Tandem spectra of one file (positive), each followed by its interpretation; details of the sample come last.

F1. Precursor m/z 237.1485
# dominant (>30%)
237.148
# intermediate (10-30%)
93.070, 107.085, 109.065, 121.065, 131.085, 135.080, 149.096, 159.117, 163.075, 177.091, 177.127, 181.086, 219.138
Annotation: Ion C14H21O3+, likely [M+H]+ of C14H20O3; structure open. (p = 0.88). It comes off at 6.4 min.
Fragment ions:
  93.070 C7H9+
  107.085 C8H11+
  109.065 C7H9O+
  121.065 C8H9O+
  131.085 C10H11+
  135.080 C9H11O+
  149.096 C10H13O+ loss of C4H8O2
  159.117 C12H15+ loss of C2H6O3
  163.075 C10H11O2+ loss of C4H10O
  177.091 C11H13O2+ loss of C3H8O
  177.127 C12H17O+ loss of C2H4O2
  181.086 C10H13O3+ loss of C4H8
  219.138 C14H19O2+ loss of H2O
  237.148 C14H21O3+ (precursor)

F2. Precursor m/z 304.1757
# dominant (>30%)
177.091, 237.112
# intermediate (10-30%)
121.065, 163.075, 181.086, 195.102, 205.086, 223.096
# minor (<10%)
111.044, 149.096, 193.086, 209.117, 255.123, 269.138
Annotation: Ion C14H26NO6+, likely [M+NH4]+ of C14H22O6; structure open. (p = 0.99). It comes off at 6.5 min.
Fragment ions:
  111.044 C6H7O2+
  121.065 C8H9O+
  149.096 C10H13O+
  163.075 C10H11O2+
  177.091 C11H13O2+
  193.086 C11H13O3+
  195.102 C11H15O3+
  205.086 C12H13O3+ loss of C2H13NO3
  209.117 C12H17O3+ loss of C2H9NO3
  223.096 C12H15O4+ loss of C2H11NO2
  237.112 C13H17O4+ loss of CH9NO2
  255.123 C13H19O5+ loss of CH7NO
  269.138 C14H21O5+ loss of H2O + NH3

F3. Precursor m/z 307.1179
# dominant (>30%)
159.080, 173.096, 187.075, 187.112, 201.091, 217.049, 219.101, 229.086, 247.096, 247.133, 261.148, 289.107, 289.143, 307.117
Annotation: Ion formula C16H19O6+; adduct and structure open. (p = 1.00). It comes off at 6.4 min.
Fragment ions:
  159.080 C11H11O+
  173.096 C12H13O+
  187.075 C12H11O2+
  187.112 C13H15O+
  201.091 C13H13O2+
  217.049 C12H9O4+ loss of C4H10O2
  219.101 C13H15O3+ loss of C3H4O3
  229.086 C14H13O3+ loss of C2H6O3
  247.096 C14H15O4+ loss of C2H4O2
  289.107 C16H17O5+ loss of H2O
  307.117 C16H19O6+ (precursor)

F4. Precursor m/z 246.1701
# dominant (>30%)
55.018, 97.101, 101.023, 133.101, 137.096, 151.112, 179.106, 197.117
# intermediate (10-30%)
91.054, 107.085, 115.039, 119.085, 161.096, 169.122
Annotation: Ion formula C12H24NO4+; adduct and structure open. (p = 1.00). It comes off at 6.3 min.
Fragment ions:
  55.018 C3H3O+
  91.054 C7H7+
  97.101 C7H13+
  101.023 C4H5O3+
  107.085 C8H11+
  115.039 C5H7O3+
  119.085 C9H11+
  133.101 C10H13+
  137.096 C9H13O+
  151.112 C10H15O+ loss of C2H9NO3
  161.096 C11H13O+ loss of CH11NO3
  169.122 C10H17O2+ loss of C2H7NO2
  179.106 C11H15O2+ loss of CH9NO2
  197.117 C11H17O3+ loss of CH7NO

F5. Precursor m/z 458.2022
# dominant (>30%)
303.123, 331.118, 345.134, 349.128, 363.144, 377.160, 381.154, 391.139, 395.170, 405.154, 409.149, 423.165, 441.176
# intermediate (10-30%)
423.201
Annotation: Ion C21H32NO10+, likely [M+NH4]+ of C21H28O10; structure open. (p = 0.96). It comes off at 6.3 min.
Fragment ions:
  331.118 C18H19O6+
  345.134 C19H21O6+
  349.128 C18H21O7+
  363.144 C19H23O7+ loss of C2H9NO3
  377.160 C20H25O7+ loss of CH7NO3
  381.154 C19H25O8+ loss of C2H7NO2
  391.139 C20H23O8+ loss of CH9NO2
  395.170 C20H27O8+ loss of CH5NO2
  405.154 C21H25O8+ loss of 2 H2O + NH3
  409.149 C20H25O9+ loss of CH7NO
  423.165 C21H27O9+ loss of H2O + NH3
  441.176 C21H29O10+ loss of NH3

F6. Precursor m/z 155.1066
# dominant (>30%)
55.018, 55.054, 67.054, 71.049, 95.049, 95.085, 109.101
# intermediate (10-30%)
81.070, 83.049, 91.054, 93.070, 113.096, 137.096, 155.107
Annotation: Ion formula C9H15O2+; adduct and structure open. (p = 1.00). It comes off at 6.5 min.
Fragment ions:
  55.018 C3H3O+
  55.054 C4H7+
  67.054 C5H7+ loss of C4H8O2
  71.049 C4H7O+ loss of C5H8O
  81.070 C6H9+ loss of C3H6O2
  83.049 C5H7O+ loss of C4H8O
  91.054 C7H7+ loss of C2H8O2
  93.070 C7H9+ loss of C2H6O2
  95.049 C6H7O+ loss of C3H8O
  95.085 C7H11+ loss of C2H4O2
  109.101 C8H13+ loss of CH2O2
  113.096 C7H13O+ loss of C2H2O
  137.096 C9H13O+ loss of H2O
  155.107 C9H15O2+ (precursor)

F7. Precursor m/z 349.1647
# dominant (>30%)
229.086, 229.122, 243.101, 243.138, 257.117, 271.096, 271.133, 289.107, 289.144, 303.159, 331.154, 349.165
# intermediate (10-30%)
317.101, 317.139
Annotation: Ion C19H25O6+, likely [M+H]+ of C19H24O6; structure open. (p = 0.71). It comes off at 6.4 min.
Fragment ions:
  229.086 C14H13O3+
  229.122 C15H17O2+
  243.101 C15H15O3+
  243.138 C16H19O2+
  257.117 C16H17O3+ loss of C3H8O3
  271.096 C16H15O4+ loss of C3H10O2
  271.133 C17H19O3+ loss of C2H6O3
  289.107 C16H17O5+ loss of C3H8O
  289.144 C17H21O4+ loss of C2H4O2
  303.159 C18H23O4+ loss of CH2O2
  317.139 C18H21O5+ loss of CH4O
  331.154 C19H23O5+ loss of H2O
  349.165 C19H25O6+ (precursor)

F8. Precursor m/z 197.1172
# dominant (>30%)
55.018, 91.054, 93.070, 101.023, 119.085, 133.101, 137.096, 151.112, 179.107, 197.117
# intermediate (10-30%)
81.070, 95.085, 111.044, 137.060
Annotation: Ion formula C11H17O3+; adduct and structure open. (p = 1.00). It comes off at 6.3 min.
Fragment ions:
  55.018 C3H3O+
  81.070 C6H9+
  91.054 C7H7+
  93.070 C7H9+
  95.085 C7H11+
  101.023 C4H5O3+ loss of C7H12
  111.044 C6H7O2+ loss of C5H10O
  119.085 C9H11+ loss of C2H6O3
  133.101 C10H13+ loss of CH2O2 + H2O
  137.060 C8H9O2+ loss of C3H8O
  137.096 C9H13O+ loss of C2H4O2
  151.112 C10H15O+ loss of CH2O2
  179.107 C11H15O2+ loss of H2O
  197.117 C11H17O3+ (precursor)

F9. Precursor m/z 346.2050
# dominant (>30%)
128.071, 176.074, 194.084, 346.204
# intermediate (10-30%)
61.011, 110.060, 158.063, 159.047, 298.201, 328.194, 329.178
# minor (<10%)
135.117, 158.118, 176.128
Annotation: Best ion formula, uncertain: C17H32NO4S+. (p = 0.88). It comes off at 6.4 min.
Fragment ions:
  61.011 C2H5S+
  110.060 C6H8NO+
  128.071 C6H10NO2+
  135.117 C10H15+
  158.063 C7H12NOS+
  158.118 C8H16NO2+
  159.047 C7H11O2S+
  176.074 C7H14NO2S+
  176.128 C8H18NO3+
  194.084 C7H16NO3S+
  298.201 C16H28NO4+ loss of CH4S
  328.194 C17H30NO3S+ loss of H2O
  329.178 C17H29O4S+ loss of NH3
  346.204 C17H32NO4S+ (precursor)

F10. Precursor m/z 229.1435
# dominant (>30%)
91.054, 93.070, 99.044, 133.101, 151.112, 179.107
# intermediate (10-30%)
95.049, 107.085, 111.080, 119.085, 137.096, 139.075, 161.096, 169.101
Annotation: Ion C12H21O4+, likely [M+H]+ of C12H20O4; structure open. (p = 0.99). It comes off at 6.5 min.
Fragment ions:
  91.054 C7H7+
  93.070 C7H9+
  95.049 C6H7O+
  99.044 C5H7O2+
  107.085 C8H11+
  111.080 C7H11O+
  119.085 C9H11+
  133.101 C10H13+ loss of C2H8O4
  137.096 C9H13O+ loss of C3H8O3
  139.075 C8H11O2+ loss of C4H10O2
  151.112 C10H15O+ loss of C2H6O3
  161.096 C11H13O+ loss of CH8O3
  179.107 C11H15O2+ loss of CH6O2

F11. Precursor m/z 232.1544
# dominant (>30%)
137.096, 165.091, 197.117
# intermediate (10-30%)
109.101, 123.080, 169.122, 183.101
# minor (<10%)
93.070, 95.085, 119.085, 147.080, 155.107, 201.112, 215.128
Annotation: Ion formula C11H22NO4+; adduct and structure open. (p = 1.00). It comes off at 6.4 min.
Fragment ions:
  95.085 C7H11+
  109.101 C8H13+
  119.085 C9H11+
  123.080 C8H11O+
  137.096 C9H13O+ loss of C2H9NO3
  147.080 C10H11O+ loss of CH11NO3
  165.091 C10H13O2+ loss of CH9NO2
  169.122 C10H17O2+ loss of CH5NO2
  183.101 C10H15O3+ loss of CH7NO
  197.117 C11H17O3+ loss of H2O + NH3
  201.112 C10H17O4+ loss of CH5N
  215.128 C11H19O4+ loss of NH3

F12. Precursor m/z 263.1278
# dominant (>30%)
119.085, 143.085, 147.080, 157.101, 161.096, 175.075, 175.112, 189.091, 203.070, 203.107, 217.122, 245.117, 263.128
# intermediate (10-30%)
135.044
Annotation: Ion formula C15H19O4+; adduct and structure open. (p = 1.00). It comes off at 6.3 min.
Fragment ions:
  119.085 C9H11+
  135.044 C8H7O2+
  143.085 C11H11+
  147.080 C10H11O+
  157.101 C12H13+
  161.096 C11H13O+
  175.075 C11H11O2+ loss of C4H8O2
  175.112 C12H15O+ loss of C3H4O3
  189.091 C12H13O2+ loss of C3H6O2
  203.070 C12H11O3+ loss of C3H8O
  203.107 C13H15O2+ loss of C2H4O2
  217.122 C14H17O2+ loss of CH2O2
  245.117 C15H17O3+ loss of H2O
  263.128 C15H19O4+ (precursor)

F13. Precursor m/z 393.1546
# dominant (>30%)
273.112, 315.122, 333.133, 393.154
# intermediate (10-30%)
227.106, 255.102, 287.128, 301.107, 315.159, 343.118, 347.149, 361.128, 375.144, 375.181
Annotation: Ion formula C20H25O8+; adduct and structure open. (p = 1.00). It comes off at 6.4 min.
Fragment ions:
  227.106 C15H15O2+
  255.102 C16H15O3+
  273.112 C16H17O4+
  287.128 C17H19O4+
  301.107 C17H17O5+ loss of C3H8O3
  315.122 C18H19O5+ loss of C2H6O3
  315.159 C19H23O4+ loss of CH2O4
  333.133 C18H21O6+ loss of C2H4O2
  343.118 C19H19O6+ loss of CH6O2
  347.149 C19H23O6+ loss of CH2O2
  361.128 C19H21O7+ loss of CH4O
  375.144 C20H23O7+ loss of H2O
  393.154 C20H25O8+ (precursor)

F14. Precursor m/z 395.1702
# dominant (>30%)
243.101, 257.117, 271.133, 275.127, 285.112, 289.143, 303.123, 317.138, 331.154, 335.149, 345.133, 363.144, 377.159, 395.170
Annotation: Ion formula C20H27O8+; adduct and structure open. (p = 1.00). It comes off at 6.3 min.
Fragment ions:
  243.101 C15H15O3+
  257.117 C16H17O3+
  271.133 C17H19O3+
  275.127 C16H19O4+
  285.112 C17H17O4+
  289.143 C17H21O4+
  303.123 C17H19O5+ loss of C3H8O3
  317.138 C18H21O5+ loss of C2H6O3
  331.154 C19H23O5+ loss of CH2O2 + H2O
  335.149 C18H23O6+ loss of C2H4O2
  345.133 C19H21O6+ loss of CH6O2
  363.144 C19H23O7+ loss of CH4O
  377.159 C20H25O7+ loss of H2O
  395.170 C20H27O8+ (precursor)

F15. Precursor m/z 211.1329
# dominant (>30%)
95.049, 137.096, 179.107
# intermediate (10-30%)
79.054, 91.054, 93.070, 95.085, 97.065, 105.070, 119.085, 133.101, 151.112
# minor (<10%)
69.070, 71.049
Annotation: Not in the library, but it fragments like Methyl jasmonate (CCC=CCC1C(=O)CCC1CC(=O)OC) offset by -14.0157 = -CH2. So [M+H]+ of C12H18O3. Treat the relationship as a lead only. It comes off at 6.5 min.
Fragment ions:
  69.070 C5H9+
  71.049 C4H7O+
  79.054 C6H7+
  91.054 C7H7+
  93.070 C7H9+
  95.049 C6H7O+
  95.085 C7H11+
  97.065 C6H9O+
  105.070 C8H9+
  119.085 C9H11+ loss of C3H8O3
  133.101 C10H13+ loss of C2H6O3
  137.096 C9H13O+ loss of C3H6O2
  151.112 C10H15O+ loss of C2H4O2
  179.107 C11H15O2+ loss of CH4O

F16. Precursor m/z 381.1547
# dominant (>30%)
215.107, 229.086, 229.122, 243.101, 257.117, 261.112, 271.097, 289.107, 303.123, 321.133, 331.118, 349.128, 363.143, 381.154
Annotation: Ion formula C19H25O8+; adduct and structure open. (p = 1.00). It comes off at 6.4 min.
Fragment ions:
  215.107 C14H15O2+
  229.086 C14H13O3+
  229.122 C15H17O2+
  243.101 C15H15O3+
  257.117 C16H17O3+
  261.112 C15H17O4+
  271.097 C16H15O4+
  289.107 C16H17O5+ loss of C3H8O3
  303.123 C17H19O5+ loss of C2H6O3
  321.133 C17H21O6+ loss of C2H4O2
  331.118 C18H19O6+ loss of CH6O2
  349.128 C18H21O7+ loss of CH4O
  363.143 C19H23O7+ loss of H2O
  381.154 C19H25O8+ (precursor)

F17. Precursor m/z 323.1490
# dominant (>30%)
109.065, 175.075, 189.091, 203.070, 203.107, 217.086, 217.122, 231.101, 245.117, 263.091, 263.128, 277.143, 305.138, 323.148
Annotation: Ion C17H23O6+, likely [M+H]+ of C17H22O6; structure open. (p = 0.84). It comes off at 6.5 min.
Fragment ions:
  109.065 C7H9O+
  175.075 C11H11O2+
  189.091 C12H13O2+
  203.070 C12H11O3+
  203.107 C13H15O2+
  217.086 C13H13O3+
  217.122 C14H17O2+
  231.101 C14H15O3+ loss of C3H8O3
  245.117 C15H17O3+ loss of C2H6O3
  263.091 C14H15O5+ loss of C3H8O
  263.128 C15H19O4+ loss of C2H4O2
  277.143 C16H21O4+ loss of CH2O2
  305.138 C17H21O5+ loss of H2O
  323.148 C17H23O6+ (precursor)

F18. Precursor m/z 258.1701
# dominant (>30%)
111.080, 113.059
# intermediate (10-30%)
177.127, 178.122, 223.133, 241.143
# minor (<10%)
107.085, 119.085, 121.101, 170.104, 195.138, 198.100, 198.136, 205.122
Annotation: Ion formula C13H24NO4+; adduct and structure open. (p = 1.00). It comes off at 6.3 min.
Fragment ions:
  111.080 C7H11O+
  113.059 C6H9O2+
  121.101 C9H13+
  177.127 C12H17O+ loss of CH7NO3
  178.122 C11H16NO+ loss of C2H8O3
  195.138 C12H19O2+ loss of CH5NO2
  205.122 C13H17O2+ loss of 2 H2O + NH3
  223.133 C13H19O3+ loss of H2O + NH3
  241.143 C13H21O4+ loss of NH3

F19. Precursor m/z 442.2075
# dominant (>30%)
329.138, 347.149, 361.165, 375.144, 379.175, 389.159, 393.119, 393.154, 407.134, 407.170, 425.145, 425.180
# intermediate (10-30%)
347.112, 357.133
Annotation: Ion C21H32NO9+, likely [M+NH4]+ of C21H28O9; structure open. (p = 0.96). It comes off at 6.3 min.
Fragment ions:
  329.138 C19H21O5+
  347.112 C18H19O7+ loss of C3H13NO2
  347.149 C19H23O6+ loss of C2H9NO3
  357.133 C20H21O6+ loss of CH11NO3
  361.165 C20H25O6+ loss of CH7NO3
  375.144 C20H23O7+ loss of CH9NO2
  379.175 C20H27O7+ loss of CH5NO2
  389.159 C21H25O7+ loss of 2 H2O + NH3
  393.154 C20H25O8+ loss of CH7NO
  407.170 C21H27O8+ loss of H2O + NH3
  425.180 C21H29O9+ loss of NH3

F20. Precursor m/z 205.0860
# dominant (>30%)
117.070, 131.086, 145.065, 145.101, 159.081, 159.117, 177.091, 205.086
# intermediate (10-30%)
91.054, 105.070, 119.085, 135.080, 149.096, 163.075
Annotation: Ion formula C12H13O3+; adduct and structure open. (p = 1.00). It comes off at 6.4 min.
Fragment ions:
  91.054 C7H7+
  105.070 C8H9+
  117.070 C9H9+ loss of C3H4O3
  119.085 C9H11+ loss of C3H2O3
  131.086 C10H11+ loss of C2H2O3
  135.080 C9H11O+ loss of C3H2O2
  145.065 C10H9O+ loss of C2H4O2
  149.096 C10H13O+ loss of C2O2
  159.081 C11H11O+ loss of CH2O2
  163.075 C10H11O2+ loss of C2H2O
  177.091 C11H13O2+ loss of CO
  205.086 C12H13O3+ (precursor)

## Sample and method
MS platform: Orbitrap Fusion Lumos
Method: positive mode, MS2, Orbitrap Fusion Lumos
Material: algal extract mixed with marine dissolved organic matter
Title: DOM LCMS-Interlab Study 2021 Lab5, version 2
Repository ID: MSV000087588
